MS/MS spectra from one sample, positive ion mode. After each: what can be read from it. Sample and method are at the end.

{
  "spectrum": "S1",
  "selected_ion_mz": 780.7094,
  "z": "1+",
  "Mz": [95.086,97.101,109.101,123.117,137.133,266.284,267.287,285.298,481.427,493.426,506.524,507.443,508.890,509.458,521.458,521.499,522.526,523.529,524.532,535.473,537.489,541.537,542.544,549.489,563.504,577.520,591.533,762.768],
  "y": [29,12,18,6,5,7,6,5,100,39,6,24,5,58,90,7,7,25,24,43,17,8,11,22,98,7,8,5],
  "ion": ["C7H11+","C7H13+","C8H13+","C9H15+","C10H17+","C18H36N+","","","C30H57O4+","C31H57O4+","","C32H59O4+","","C32H61O4+","C33H61O4+","","C34H68NO2+","","","C34H63O4+","C34H65O4+","","C38H70O+•","C35H65O4+","C36H67O4+","C37H69O4+","C38H71O4+",""]
}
triacylglycerol; TG 45:1; C48H90O6; [M+NH4]+. Only the total of carbons and double bonds is known. tR 11.6 min. CE 35.

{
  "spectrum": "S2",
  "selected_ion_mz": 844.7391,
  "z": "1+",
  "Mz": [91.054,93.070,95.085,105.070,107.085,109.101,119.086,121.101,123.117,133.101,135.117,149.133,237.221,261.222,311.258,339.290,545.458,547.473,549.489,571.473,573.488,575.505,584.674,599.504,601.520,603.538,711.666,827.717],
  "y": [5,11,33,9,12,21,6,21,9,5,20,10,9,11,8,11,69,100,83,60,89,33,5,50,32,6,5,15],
  "ion": ["C7H7+","C7H9+","C7H11+","C8H9+","C8H11+","C8H13+","C9H11+","C9H13+","C9H15+","","C10H15+","C11H17+","C16H29O+","C18H29O+","C19H35O3+","C21H39O3+","C35H61O4+","C35H63O4+","C35H65O4+","C37H63O4+","C37H65O4+","C37H67O4+","","C39H67O4+","C39H69O4+","","C48H87O3+",""]
}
[M+NH4]+ of TG 50:4, C53H94O6 (rule-based lipid annotation). tR 11.7 min. CE 35.

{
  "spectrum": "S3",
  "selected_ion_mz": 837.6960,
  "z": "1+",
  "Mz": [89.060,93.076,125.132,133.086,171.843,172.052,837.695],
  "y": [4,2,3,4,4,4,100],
  "ion": ["","","C9H17+","","","C11H8O2+•","C52H94NaO6+ precursor"]
}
Best ion formula, uncertain: C52H94NaO6+. tR 11.7 min. CE 35.

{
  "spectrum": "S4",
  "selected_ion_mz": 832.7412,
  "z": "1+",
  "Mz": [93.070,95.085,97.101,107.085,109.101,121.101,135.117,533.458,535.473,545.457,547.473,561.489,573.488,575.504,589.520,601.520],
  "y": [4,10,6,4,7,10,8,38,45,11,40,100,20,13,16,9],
  "ion": ["C7H9+","C7H11+","C7H13+","C8H11+","C8H13+","C9H13+","C10H15+","C34H61O4+","C34H63O4+","C35H61O4+","C35H63O4+","C36H65O4+","C37H65O4+","C37H67O4+","C38H69O4+","C39H69O4+"]
}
[M+NH4]+ of TG 49:3, C52H94O6 (rule-based lipid annotation). tR 11.7 min. CE 35.

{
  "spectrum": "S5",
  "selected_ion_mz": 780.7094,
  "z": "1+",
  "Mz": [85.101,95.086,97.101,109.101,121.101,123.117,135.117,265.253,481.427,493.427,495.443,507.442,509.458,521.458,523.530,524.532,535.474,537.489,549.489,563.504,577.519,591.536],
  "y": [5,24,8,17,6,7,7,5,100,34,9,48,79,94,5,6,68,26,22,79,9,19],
  "ion": ["C6H13+","C7H11+","C7H13+","C8H13+","C9H13+","C9H15+","C10H15+","C18H33O+","C30H57O4+","C31H57O4+","C31H59O4+","C32H59O4+","C32H61O4+","C33H61O4+","","","C34H63O4+","C34H65O4+","C35H65O4+","C36H67O4+","C37H69O4+","C38H71O4+"]
}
[M+NH4]+ of TG 45:1, C48H90O6 (rule-based lipid annotation). tR 11.6 min. CE 35.

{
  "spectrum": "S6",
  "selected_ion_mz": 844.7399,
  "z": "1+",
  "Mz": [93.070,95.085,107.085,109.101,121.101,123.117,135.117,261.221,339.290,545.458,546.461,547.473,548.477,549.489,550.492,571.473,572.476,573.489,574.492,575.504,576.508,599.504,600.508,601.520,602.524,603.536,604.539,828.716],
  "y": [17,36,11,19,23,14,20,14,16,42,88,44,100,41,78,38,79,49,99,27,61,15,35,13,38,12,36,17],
  "ion": ["C7H9+","C7H11+","C8H11+","C8H13+","C9H13+","C9H15+","C10H15+","C18H29O+","C21H39O3+","C35H61O4+","","C35H63O4+","","C35H65O4+","","C37H63O4+","","C37H65O4+","","C37H67O4+","","C39H67O4+","","C39H69O4+","","C39H71O4+","",""]
}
Lipid: TG 50:4 (C53H94O6, [M+NH4]+). tR 11.7 min. CE 35.

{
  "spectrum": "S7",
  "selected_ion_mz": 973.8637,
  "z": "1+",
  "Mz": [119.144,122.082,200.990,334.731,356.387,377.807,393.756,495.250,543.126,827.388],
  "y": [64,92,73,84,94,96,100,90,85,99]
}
Unknown. tR 11.7 min. CE 35.

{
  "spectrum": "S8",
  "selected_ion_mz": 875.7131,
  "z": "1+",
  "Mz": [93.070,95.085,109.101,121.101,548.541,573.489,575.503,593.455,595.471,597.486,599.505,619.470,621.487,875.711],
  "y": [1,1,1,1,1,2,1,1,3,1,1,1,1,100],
  "ion": ["C7H9+","C7H11+","C8H13+","C9H13+","","C37H65O4+","","","","","C39H67O4+","C39H64NaO4+","","C55H96NaO6+ precursor"]
}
Best ion formula, uncertain: C55H96NaO6+. tR 11.7 min. CE 35.

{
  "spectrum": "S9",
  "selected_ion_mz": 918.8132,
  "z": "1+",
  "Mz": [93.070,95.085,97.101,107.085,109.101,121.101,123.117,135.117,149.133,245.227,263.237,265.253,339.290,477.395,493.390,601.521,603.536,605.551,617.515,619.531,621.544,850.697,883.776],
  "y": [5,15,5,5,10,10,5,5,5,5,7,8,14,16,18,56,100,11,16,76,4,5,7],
  "ion": ["C7H9+","C7H11+","C7H13+","C8H11+","C8H13+","C9H13+","C9H15+","C10H15+","C11H17+","C18H29+","C18H31O+","C18H33O+","C21H39O3+","C30H53O4+","C30H53O5+","C39H69O4+","C39H71O4+","C39H73O4+","C39H69O5+","C39H71O5+","C39H73O5+","","C57H103O6+"]
}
Ion C57H108NO7+, likely [M+NH4]+ of C57H104O7; structure open. Class: Glycerolipids. (p = 0.98). tR 11.6 min. CE 35.

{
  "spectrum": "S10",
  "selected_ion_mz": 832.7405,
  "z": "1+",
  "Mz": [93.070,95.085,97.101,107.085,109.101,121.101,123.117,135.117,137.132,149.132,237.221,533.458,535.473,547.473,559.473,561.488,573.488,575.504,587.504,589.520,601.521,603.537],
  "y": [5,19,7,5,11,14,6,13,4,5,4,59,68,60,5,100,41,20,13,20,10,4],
  "ion": ["C7H9+","C7H11+","C7H13+","C8H11+","C8H13+","C9H13+","C9H15+","C10H15+","C10H17+","C11H17+","C16H29O+","C34H61O4+","C34H63O4+","C35H63O4+","C36H63O4+","C36H65O4+","C37H65O4+","C37H67O4+","C38H67O4+","C38H69O4+","C39H69O4+","C39H71O4+"]
}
Level 3: TG 49:3 | C52H94O6 | [M+NH4]+. tR 11.7 min. CE 35.

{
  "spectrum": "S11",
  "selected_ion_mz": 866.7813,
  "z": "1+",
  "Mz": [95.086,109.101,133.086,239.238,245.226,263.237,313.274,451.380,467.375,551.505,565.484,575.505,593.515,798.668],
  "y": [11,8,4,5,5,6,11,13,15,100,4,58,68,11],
  "ion": ["C7H11+","C8H13+","","C16H31O+","C18H29+","C18H31O+","C19H37O3+","C28H51O4+","C28H51O5+","C35H67O4+","C35H65O5+","","C37H69O5+",""]
}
Best ion formula, uncertain: C53H104NO7+. tR 11.5 min. CE 35.

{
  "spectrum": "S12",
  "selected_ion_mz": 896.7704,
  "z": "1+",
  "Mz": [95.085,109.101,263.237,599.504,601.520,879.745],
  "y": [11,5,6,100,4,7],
  "ion": ["C7H11+","C8H13+","C18H31O+","C39H67O4+","C39H69O4+","C57H99O6+"]
}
[M+NH4]+ of TG 54:6, C57H98O6 (rule-based lipid annotation). tR 11.6 min. CE 35.

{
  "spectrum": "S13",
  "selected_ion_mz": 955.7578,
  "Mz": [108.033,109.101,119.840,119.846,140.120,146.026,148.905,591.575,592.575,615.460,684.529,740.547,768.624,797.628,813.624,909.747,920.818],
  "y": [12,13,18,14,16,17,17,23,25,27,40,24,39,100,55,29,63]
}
Unassigned. tR 11.7 min. CE 35.

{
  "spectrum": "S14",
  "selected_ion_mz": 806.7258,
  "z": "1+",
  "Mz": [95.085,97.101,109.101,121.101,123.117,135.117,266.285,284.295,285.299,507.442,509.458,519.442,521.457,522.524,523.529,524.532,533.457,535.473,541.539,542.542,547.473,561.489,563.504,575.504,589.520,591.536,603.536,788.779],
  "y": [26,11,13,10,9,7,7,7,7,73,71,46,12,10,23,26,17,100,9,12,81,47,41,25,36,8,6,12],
  "ion": ["C7H11+","C7H13+","C8H13+","C9H13+","C9H15+","C10H15+","C18H36N+","C18H38NO+","","C32H59O4+","C32H61O4+","C33H59O4+","C33H61O4+","C34H68NO2+","","C38H68+•","C34H61O4+","C34H63O4+","","C38H70O+•","C35H63O4+","C36H65O4+","C36H67O4+","C37H67O4+","C38H69O4+","C38H71O4+","C39H71O4+",""]
}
triacylglycerol; TG 47:2; C50H92O6; [M+NH4]+. tR 11.6 min. CE 35.

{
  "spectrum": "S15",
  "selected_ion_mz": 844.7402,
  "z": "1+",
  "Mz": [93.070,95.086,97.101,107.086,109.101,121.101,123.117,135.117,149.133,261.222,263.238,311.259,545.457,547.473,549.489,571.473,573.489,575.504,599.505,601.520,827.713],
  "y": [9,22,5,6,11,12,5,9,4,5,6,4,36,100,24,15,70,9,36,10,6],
  "ion": ["C7H9+","C7H11+","C7H13+","C8H11+","C8H13+","C9H13+","C9H15+","C10H15+","C11H17+","C18H29O+","C18H31O+","C19H35O3+","C35H61O4+","C35H63O4+","C35H65O4+","C37H63O4+","C37H65O4+","C37H67O4+","C39H67O4+","C39H69O4+","C53H95O6+"]
}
triacylglycerol; TG 50:4; C53H94O6; [M+NH4]+. Sum composition; the individual chains are not resolved. tR 11.6 min. CE 35.

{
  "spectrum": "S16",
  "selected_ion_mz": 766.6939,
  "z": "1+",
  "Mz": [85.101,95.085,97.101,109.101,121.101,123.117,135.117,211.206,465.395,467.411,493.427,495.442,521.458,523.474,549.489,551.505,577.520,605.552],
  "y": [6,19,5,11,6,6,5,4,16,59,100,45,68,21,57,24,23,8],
  "ion": ["C6H13+","C7H11+","C7H13+","C8H13+","C9H13+","C9H15+","C10H15+","C14H27O+","C29H53O4+","C29H55O4+","C31H57O4+","C31H59O4+","C33H61O4+","C33H63O4+","C35H65O4+","C35H67O4+","C37H69O4+","C39H73O4+"]
}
Level 3: TG 44:1 | C47H88O6 | [M+NH4]+. tR 11.6 min. CE 35.

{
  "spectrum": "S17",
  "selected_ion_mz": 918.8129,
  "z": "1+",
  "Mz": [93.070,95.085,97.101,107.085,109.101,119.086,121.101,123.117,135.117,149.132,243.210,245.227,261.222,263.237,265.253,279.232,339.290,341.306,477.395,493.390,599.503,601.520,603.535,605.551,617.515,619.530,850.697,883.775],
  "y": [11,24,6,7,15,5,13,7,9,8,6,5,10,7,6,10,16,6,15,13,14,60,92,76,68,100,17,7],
  "ion": ["C7H9+","C7H11+","C7H13+","C8H11+","C8H13+","C9H11+","C9H13+","C9H15+","C10H15+","C11H17+","C18H27+","C18H29+","C18H29O+","C18H31O+","C18H33O+","C18H31O2+","C21H39O3+","C21H41O3+","C30H53O4+","C30H53O5+","","C39H69O4+","C39H71O4+","C39H73O4+","C39H69O5+","C39H71O5+","","C57H103O6+"]
}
Ion C57H108NO7+, likely [M+NH4]+ of C57H104O7; structure open. (p = 0.98). tR 11.6 min. CE 35.

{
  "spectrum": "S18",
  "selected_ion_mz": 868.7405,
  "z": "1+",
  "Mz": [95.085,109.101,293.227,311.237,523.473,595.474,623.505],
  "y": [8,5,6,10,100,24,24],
  "ion": ["C7H11+","C8H13+","C22H29+","C22H31O+","C33H63O4+","C39H63O4+","C41H67O4+"]
}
Ion C55H98NO6+, likely [M+NH4]+ of C55H94O6; structure open. (p = 0.97). tR 11.6 min. CE 35.

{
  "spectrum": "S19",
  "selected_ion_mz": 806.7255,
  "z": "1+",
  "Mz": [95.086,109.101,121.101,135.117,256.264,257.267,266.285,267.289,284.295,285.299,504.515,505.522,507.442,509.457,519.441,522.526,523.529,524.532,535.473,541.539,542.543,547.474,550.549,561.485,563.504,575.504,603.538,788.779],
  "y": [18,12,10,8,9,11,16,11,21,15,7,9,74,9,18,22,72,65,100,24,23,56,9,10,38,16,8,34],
  "ion": ["C7H11+","C8H13+","C9H13+","C10H15+","C16H34NO+","","C18H36N+","","C18H38NO+","","C34H66NO+","","C32H59O4+","C32H61O4+","C33H59O4+","C34H68NO2+","","C38H68+•","C34H63O4+","","C38H70O+•","C35H63O4+","","","C36H67O4+","C37H67O4+","",""]
}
The ion is C50H96NO6+. Class: Glycerolipids. (p = 0.98). tR 11.6 min. CE 35.

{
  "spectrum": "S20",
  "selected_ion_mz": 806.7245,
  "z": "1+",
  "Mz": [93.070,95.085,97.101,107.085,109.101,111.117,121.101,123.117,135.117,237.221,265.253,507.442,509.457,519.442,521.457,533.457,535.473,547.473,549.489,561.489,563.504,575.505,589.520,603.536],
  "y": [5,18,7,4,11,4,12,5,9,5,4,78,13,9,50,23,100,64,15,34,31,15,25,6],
  "ion": ["C7H9+","C7H11+","C7H13+","C8H11+","C8H13+","C8H15+","C9H13+","C9H15+","C10H15+","C16H29O+","C18H33O+","C32H59O4+","C32H61O4+","C33H59O4+","C33H61O4+","C34H61O4+","C34H63O4+","C35H63O4+","C35H65O4+","C36H65O4+","C36H67O4+","C37H67O4+","C38H69O4+","C39H71O4+"]
}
Lipid: TG 47:2 (C50H92O6, [M+NH4]+). Only the total of carbons and double bonds is known. tR 11.7 min. CE 35.

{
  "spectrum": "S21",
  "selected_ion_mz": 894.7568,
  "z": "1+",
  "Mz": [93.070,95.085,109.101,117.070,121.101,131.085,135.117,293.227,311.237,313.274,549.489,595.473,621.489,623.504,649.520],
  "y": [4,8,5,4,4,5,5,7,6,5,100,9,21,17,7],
  "ion": ["C7H9+","C7H11+","C8H13+","C9H9+","C9H13+","C10H11+","C10H15+","C22H29+","C22H31O+","C19H37O3+","C35H65O4+","C39H63O4+","C41H65O4+","C41H67O4+","C43H69O4+"]
}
Ion C57H100NO6+, likely [M+NH4]+ of C57H96O6; structure open. Class: Glycerolipids. (p = 0.98). tR 11.7 min. CE 35.

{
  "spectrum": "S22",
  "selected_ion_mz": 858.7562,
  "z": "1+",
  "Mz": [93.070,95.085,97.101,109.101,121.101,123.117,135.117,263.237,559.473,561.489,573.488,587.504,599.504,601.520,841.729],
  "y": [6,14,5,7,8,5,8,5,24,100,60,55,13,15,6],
  "ion": ["C7H9+","C7H11+","C7H13+","C8H13+","C9H13+","C9H15+","C10H15+","C18H31O+","C36H63O4+","C36H65O4+","C37H65O4+","C38H67O4+","C39H67O4+","C39H69O4+","C54H97O6+"]
}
[M+NH4]+ of TG 51:4, C54H96O6 (rule-based lipid annotation). tR 11.7 min. CE 35.

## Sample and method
Organism: Homo sapiens
MS platform: Obitrap ID-X Tribrid
Method: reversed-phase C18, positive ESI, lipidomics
Clinical group: deceased body donor
Time: 2-10 days (fresh, pre-placement)
Decomposition stage: Fresh
Material: tibial bone
Dataset: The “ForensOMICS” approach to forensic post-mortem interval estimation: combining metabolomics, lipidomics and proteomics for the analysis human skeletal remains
